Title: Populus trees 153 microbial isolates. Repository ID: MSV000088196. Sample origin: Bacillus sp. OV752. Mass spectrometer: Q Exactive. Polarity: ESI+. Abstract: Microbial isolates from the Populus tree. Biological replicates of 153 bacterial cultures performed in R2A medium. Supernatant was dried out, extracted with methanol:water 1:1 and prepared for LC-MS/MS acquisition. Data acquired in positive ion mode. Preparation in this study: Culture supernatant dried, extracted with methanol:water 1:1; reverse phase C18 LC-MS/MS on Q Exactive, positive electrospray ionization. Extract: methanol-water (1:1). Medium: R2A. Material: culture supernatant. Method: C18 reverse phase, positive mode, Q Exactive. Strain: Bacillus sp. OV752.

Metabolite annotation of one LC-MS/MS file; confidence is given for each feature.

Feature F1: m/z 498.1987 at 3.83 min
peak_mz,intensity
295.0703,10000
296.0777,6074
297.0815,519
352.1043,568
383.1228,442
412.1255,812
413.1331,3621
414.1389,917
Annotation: Not annotated.

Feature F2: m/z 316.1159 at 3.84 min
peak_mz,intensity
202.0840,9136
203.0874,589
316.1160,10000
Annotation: Ion C15H19NNaO5+, likely [M+Na]+ of C15H19NO5; structure open.
Annotated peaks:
  m/z 316.1160 C15H19NNaO5+ precursor
  m/z 202.0840 C10H13NNaO2+

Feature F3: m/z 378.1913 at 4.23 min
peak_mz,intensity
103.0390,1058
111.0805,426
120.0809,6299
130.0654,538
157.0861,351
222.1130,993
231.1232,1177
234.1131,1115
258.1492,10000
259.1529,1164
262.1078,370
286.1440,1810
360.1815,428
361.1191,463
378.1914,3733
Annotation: Composition C20H28NO6+; not identified further. Class: Carboxylic acids and derivatives.
Annotated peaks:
  m/z 378.1914 C20H28NO6+ precursor
  m/z 360.1815 C20H26NO5+ (H2O lost)
  m/z 286.1440 C17H20NO3+ (C3H8O3 lost)
  m/z 258.1492 C16H20NO2+
  m/z 234.1131 C13H16NO3+
  m/z 231.1232 C11H19O5+
  m/z 222.1130 C12H16NO3+
  m/z 130.0654 C9H8N+
  m/z 111.0805 C7H11O+
  m/z 103.0390 C4H7O3+

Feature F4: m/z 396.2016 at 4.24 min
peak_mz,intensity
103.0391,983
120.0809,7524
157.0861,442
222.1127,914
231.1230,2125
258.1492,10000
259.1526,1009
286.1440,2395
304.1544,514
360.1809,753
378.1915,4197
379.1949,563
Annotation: Ion C20H30NO7+, likely [M+H]+ of C20H29NO7; structure open. Class: Carboxylic acids and derivatives.
Annotated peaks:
  m/z 378.1915 C20H28NO6+ (H2O lost)
  m/z 360.1809 C20H26NO5+ (2 H2O lost)
  m/z 304.1544 C17H22NO4+ (C3H8O3 lost)
  m/z 286.1440 C17H20NO3+
  m/z 258.1492 C16H20NO2+
  m/z 231.1230 C11H19O5+
  m/z 222.1127 C12H16NO3+
  m/z 157.0861 C8H13O3+
  m/z 103.0391 C4H7O3+

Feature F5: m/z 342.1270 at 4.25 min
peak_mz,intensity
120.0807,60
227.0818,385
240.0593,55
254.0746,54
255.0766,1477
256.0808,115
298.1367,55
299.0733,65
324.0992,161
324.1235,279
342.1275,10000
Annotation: Not annotated.

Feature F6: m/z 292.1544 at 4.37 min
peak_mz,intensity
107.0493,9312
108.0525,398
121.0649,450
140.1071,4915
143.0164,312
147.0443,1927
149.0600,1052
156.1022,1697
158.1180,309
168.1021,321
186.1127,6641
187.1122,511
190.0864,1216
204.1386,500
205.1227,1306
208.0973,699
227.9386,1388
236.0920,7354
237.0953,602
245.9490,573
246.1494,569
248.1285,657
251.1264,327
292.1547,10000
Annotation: Composition C16H22NO4+; not identified further.
Annotated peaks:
  m/z 292.1547 C16H22NO4+ precursor
  m/z 248.1285 C14H18NO3+ (C2H4O lost)
  m/z 246.1494 C15H20NO2+ (CH2O2 lost)
  m/z 236.0920 C12H14NO4+ (C4H8 lost)
  m/z 208.0973 C11H14NO3+ (C5H8O lost)
  m/z 205.1227 C13H17O2+ (C3H5NO2 lost)
  m/z 204.1386 C13H18NO+ (C3H4O3 lost)
  m/z 190.0864 C11H12NO2+
  m/z 187.1122 C13H15O+
  m/z 186.1127 C9H16NO3+
  m/z 156.1022 C8H14NO2+
  m/z 149.0600 C9H9O2+
  m/z 147.0443 C9H7O2+
  m/z 140.1071 C8H14NO+
  m/z 121.0649 C8H9O+
  m/z 107.0493 C7H7O+

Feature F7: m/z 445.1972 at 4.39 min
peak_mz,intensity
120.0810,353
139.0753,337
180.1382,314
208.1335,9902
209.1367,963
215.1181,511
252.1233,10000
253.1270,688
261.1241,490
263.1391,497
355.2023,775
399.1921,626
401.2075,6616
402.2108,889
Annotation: Ion C23H29N2O7+, likely [M+H]+ of C23H28N2O7; structure open. Class: Carboxylic acids and derivatives.
Annotated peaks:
  m/z 401.2075 C22H29N2O5+ (CO2 lost)
  m/z 399.1921 C22H27N2O5+ (CH2O2 lost)
  m/z 355.2023 C21H27N2O3+ (C2H2O4 lost)
  m/z 263.1391 C14H19N2O3+
  m/z 261.1241 C14H17N2O3+
  m/z 252.1233 C13H18NO4+
  m/z 215.1181 C13H15N2O+
  m/z 208.1335 C12H18NO2+

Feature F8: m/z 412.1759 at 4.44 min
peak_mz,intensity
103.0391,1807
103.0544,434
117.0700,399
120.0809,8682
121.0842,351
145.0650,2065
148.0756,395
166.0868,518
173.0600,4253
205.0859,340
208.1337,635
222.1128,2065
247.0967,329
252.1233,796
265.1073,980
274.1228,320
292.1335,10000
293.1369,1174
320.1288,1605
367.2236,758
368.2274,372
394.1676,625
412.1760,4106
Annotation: Composition C23H26NO6+; not identified further.
Annotated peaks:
  m/z 412.1760 C23H26NO6+ precursor
  m/z 320.1288 C20H18NO3+ (C3H8O3 lost)
  m/z 292.1335 C19H18NO2+
  m/z 265.1073 C14H17O5+
  m/z 252.1233 C13H18NO4+
  m/z 222.1128 C12H16NO3+
  m/z 208.1337 C12H18NO2+
  m/z 173.0600 C11H9O2+
  m/z 166.0868 C9H12NO2+
  m/z 145.0650 C10H9O+
  m/z 103.0544 C8H7+
  m/z 103.0391 C4H7O3+

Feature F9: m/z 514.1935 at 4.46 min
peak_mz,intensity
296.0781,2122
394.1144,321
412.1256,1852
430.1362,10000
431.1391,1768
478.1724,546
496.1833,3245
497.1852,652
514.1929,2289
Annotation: Not annotated.

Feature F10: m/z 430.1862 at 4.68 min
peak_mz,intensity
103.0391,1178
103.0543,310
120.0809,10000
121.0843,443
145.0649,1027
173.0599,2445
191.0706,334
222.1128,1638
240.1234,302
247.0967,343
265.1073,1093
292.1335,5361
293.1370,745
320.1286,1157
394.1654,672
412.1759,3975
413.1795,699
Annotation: Ion C23H28NO7+, likely [M+H]+ of C23H27NO7; structure open. Class: Carboxylic acids and derivatives.
Annotated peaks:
  m/z 412.1759 C23H26NO6+ (H2O lost)
  m/z 394.1654 C23H24NO5+ (2 H2O lost)
  m/z 320.1286 C20H18NO3+
  m/z 292.1335 C19H18NO2+
  m/z 265.1073 C14H17O5+
  m/z 222.1128 C12H16NO3+
  m/z 173.0599 C11H9O2+
  m/z 145.0649 C10H9O+
  m/z 103.0391 C4H7O3+

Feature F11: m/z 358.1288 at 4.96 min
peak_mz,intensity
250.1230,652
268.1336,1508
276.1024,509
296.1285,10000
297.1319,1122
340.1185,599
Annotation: Ion C19H20NO6+, likely [M+H]+ of C19H19NO6; structure open. Class: Carboxylic acids and derivatives.
Annotated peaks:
  m/z 340.1185 C19H18NO5+ (H2O lost)
  m/z 296.1285 C18H18NO3+ (CH2O3 lost)
  m/z 276.1024 C18H14NO2+ (CH6O4 lost)
  m/z 268.1336 C17H18NO2+ (C2H2O4 lost)
  m/z 250.1230 C17H16NO+

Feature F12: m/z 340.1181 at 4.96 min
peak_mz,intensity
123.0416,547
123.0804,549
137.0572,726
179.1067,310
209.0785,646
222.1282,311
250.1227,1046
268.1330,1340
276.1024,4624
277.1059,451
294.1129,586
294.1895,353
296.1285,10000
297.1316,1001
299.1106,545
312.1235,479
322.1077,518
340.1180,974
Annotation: Ion C19H18NO5+, likely [M+H]+ of C19H17NO5; structure open.
Structure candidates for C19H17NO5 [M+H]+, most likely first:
  O=C(O)C(=O)N(c1ccccc1C(=O)O)c1cccc2c1CCCC2 0.08
  O=C(O)C1C2C=CC3(O2)C1C(=O)N1c2ccccc2C2OCCC2C13 0.04
  none of these 0.88
Annotated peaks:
  m/z 340.1180 C19H18NO5+ precursor
  m/z 322.1077 C19H16NO4+ (H2O lost)
  m/z 312.1235 C18H18NO4+ (CO lost)
  m/z 296.1285 C18H18NO3+ (CO2 lost)
  m/z 294.1129 C18H16NO3+ (CH2O2 lost)
  m/z 276.1024 C18H14NO2+ (CH2O2 + H2O lost)
  m/z 268.1330 C17H18NO2+ (C2O3 lost)
  m/z 250.1227 C17H16NO+ (C2H2O4 lost)
  m/z 123.0804 C8H11O+

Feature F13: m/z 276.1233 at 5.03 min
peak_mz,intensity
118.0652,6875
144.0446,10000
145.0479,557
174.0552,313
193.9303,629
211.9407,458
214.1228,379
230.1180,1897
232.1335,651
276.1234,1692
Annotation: Ion C15H18NO4+, likely [M+H]+ of C15H17NO4; structure open. Class: Indoles and derivatives.
Annotated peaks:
  m/z 276.1234 C15H18NO4+ precursor
  m/z 232.1335 C14H18NO2+ (CO2 lost)
  m/z 230.1180 C14H16NO2+ (CH2O2 lost)
  m/z 144.0446 C9H6NO+
  m/z 118.0652 C8H8N+

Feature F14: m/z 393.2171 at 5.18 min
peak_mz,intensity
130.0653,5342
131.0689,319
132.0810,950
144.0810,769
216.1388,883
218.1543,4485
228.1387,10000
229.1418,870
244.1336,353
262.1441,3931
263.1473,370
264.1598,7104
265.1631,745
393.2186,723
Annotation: Ion C24H29N2O3+, likely [M+H]+ of C24H28N2O3; structure open.
Annotated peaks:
  m/z 393.2186 C24H29N2O3+ precursor
  m/z 264.1598 C15H22NO3+
  m/z 262.1441 C15H20NO3+
  m/z 228.1387 C15H18NO+
  m/z 218.1543 C14H20NO+
  m/z 216.1388 C14H18NO+
  m/z 144.0810 C10H10N+
  m/z 132.0810 C9H10N+
  m/z 130.0653 C9H8N+

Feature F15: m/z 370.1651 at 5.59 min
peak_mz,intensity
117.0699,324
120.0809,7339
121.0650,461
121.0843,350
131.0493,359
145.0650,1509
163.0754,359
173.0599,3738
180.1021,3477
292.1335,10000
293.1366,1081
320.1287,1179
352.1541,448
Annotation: Composition C21H24NO5+; not identified further. Class: Carboxylic acids and derivatives.
Annotated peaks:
  m/z 352.1541 C21H22NO4+ (H2O lost)
  m/z 320.1287 C20H18NO3+ (CH6O2 lost)
  m/z 292.1335 C19H18NO2+ (C2H6O3 lost)
  m/z 180.1021 C10H14NO2+
  m/z 173.0599 C11H9O2+
  m/z 145.0650 C10H9O+
  m/z 121.0650 C8H9O+

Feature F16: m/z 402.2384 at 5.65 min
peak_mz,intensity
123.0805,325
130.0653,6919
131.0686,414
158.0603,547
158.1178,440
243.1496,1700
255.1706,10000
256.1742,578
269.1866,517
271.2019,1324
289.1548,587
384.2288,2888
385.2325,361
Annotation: Ion C22H32N3O4+, likely [M+H]+ of C22H31N3O4; structure open. Class: Carboxylic acids and derivatives.
Annotated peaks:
  m/z 384.2288 C22H30N3O3+ (H2O lost)
  m/z 289.1548 C16H21N2O3+
  m/z 271.2019 C14H27N2O3+
  m/z 269.1866 C14H25N2O3+
  m/z 255.1706 C13H23N2O3+
  m/z 243.1496 C15H19N2O+
  m/z 158.1178 C8H16NO2+
  m/z 158.0603 C10H8NO+
  m/z 130.0653 C9H8N+

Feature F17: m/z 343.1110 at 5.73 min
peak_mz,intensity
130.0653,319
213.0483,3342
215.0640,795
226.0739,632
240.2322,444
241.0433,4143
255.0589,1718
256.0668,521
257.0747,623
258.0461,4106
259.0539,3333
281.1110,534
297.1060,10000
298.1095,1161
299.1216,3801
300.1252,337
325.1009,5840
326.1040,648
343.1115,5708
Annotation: Ion C18H19N2O3S+, likely [M+H]+ of C18H18N2O3S; structure open.
Annotated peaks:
  m/z 343.1115 C18H19N2O3S+ precursor
  m/z 325.1009 C18H17N2O2S+ (H2O lost)
  m/z 299.1216 C17H19N2OS+ (CO2 lost)
  m/z 297.1060 C17H17N2OS+ (CH2O2 lost)
  m/z 281.1110 C17H17N2S+ (CH2O3 lost)
  m/z 259.0539 C13H11N2O2S+ (C5H8O lost)
  m/z 258.0461 C13H10N2O2S+•
  m/z 257.0747 C14H13N2OS+ (C4H6O2 lost)
  m/z 255.0589 C14H11N2OS+ (C4H8O2 lost)
  m/z 241.0433 C13H9N2OS+
  m/z 215.0640 C12H11N2S+
  m/z 213.0483 C12H9N2S+

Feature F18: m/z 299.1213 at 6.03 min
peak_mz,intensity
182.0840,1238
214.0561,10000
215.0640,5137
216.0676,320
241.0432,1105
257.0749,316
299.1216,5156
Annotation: Ion C17H19N2OS+, likely [M+H]+ of C17H18N2OS; structure open.
Annotated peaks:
  m/z 299.1216 C17H19N2OS+ precursor
  m/z 241.0432 C13H9N2OS+ (C4H10 lost)
  m/z 215.0640 C12H11N2S+ (C5H8O lost)
  m/z 214.0561 C12H10N2S+•
  m/z 182.0840 C12H10N2+•

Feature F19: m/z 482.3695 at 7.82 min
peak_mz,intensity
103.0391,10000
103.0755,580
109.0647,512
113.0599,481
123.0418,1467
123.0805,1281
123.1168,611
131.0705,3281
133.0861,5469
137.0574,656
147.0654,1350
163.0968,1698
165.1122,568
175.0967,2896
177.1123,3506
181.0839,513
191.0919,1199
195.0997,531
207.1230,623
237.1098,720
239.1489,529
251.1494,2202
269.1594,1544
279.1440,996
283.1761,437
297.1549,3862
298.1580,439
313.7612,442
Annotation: Ion C24H52NO8+, likely [M+NH4]+ of C24H48O8; structure open.
Annotated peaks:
  m/z 297.1549 C12H25O8+
  m/z 283.1761 C12H27O7+
  m/z 269.1594 C11H25O7+
  m/z 251.1494 C11H23O6+
  m/z 239.1489 C10H23O6+
  m/z 207.1230 C9H19O5+
  m/z 191.0919 C8H15O5+
  m/z 177.1123 C8H17O4+
  m/z 175.0967 C8H15O4+
  m/z 165.1122 C7H17O4+
  m/z 163.0968 C7H15O4+
  m/z 147.0654 C6H11O4+
  m/z 133.0861 C6H13O3+
  m/z 131.0705 C6H11O3+
  m/z 123.1168 C9H15+
  m/z 123.0805 C8H11O+
  m/z 113.0599 C6H9O2+
  m/z 109.0647 C7H9O+
  m/z 103.0755 C5H11O2+
  m/z 103.0391 C4H7O3+

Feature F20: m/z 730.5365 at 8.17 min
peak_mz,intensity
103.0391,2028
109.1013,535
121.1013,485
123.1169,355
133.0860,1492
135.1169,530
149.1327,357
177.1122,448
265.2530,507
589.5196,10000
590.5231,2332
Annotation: PE 35:2, C40H76NO8P, [M+H]+; phosphatidylethanolamine by its class-specific fragments.
Annotated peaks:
  m/z 589.5196 C38H69O4+
  m/z 265.2530 C18H33O+
  m/z 135.1169 C10H15+
  m/z 121.1013 C9H13+
  m/z 109.1013 C8H13+
  m/z 103.0391 C4H7O3+

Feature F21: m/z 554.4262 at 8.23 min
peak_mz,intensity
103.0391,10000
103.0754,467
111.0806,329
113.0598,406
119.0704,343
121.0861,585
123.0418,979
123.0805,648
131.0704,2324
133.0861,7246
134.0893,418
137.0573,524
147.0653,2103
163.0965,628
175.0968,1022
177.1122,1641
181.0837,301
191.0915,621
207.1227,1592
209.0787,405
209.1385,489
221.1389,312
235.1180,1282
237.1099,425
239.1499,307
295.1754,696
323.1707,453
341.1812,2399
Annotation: Ion C28H60NO9+, likely [M+NH4]+ of C28H56O9; structure open.
Annotated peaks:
  m/z 341.1812 C14H29O9+
  m/z 295.1754 C13H27O7+
  m/z 235.1180 C10H19O6+
  m/z 209.1385 C9H21O5+
  m/z 207.1227 C9H19O5+
  m/z 191.0915 C8H15O5+
  m/z 177.1122 C8H17O4+
  m/z 175.0968 C8H15O4+
  m/z 163.0965 C7H15O4+
  m/z 147.0653 C6H11O4+
  m/z 133.0861 C6H13O3+
  m/z 131.0704 C6H11O3+
  m/z 123.0805 C8H11O+
  m/z 121.0861 C5H13O3+
  m/z 113.0598 C6H9O2+
  m/z 103.0754 C5H11O2+
  m/z 103.0391 C4H7O3+
